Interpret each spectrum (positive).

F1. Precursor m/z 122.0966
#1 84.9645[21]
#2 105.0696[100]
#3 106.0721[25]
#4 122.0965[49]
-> The ion is C8H12N+. Confidence 1.00. Retention time: 0.8 min.

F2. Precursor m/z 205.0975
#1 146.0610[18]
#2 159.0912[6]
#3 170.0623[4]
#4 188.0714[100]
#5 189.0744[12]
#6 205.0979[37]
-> Level 2: Tryptophan | C11H12N2O2 | [M+H]+ | NC(Cc1c[nH]c2ccccc12)C(=O)O The isomer O=C(O)CNCc1c[nH]c2ccccc12 fits about as well. Retention time: 1.2 min.

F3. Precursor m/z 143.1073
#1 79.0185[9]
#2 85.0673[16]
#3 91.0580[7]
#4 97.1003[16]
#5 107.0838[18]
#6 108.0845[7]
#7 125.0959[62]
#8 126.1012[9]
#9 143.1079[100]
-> Likely formula C8H14O2 ([M+H]+, ion C8H15O2+). Likely class: Lactones. Confidence 0.94. Retention time: 1.3 min.
Candidates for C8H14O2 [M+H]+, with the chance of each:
  CCCC1CCCC(=O)O1 (0.24)
  gamma-Octanolactone, CCCCC1CCC(=O)O1 (0.12)
  not listed (0.64)

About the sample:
Organism or sample type: Homo sapiens
Instrument: maXis
Clinical group: healthy
Material: skin swab, upper back
Time: Week 10
Method: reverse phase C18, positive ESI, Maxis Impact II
Title: Lululemon clothes study
Keywords: clothes, beauty
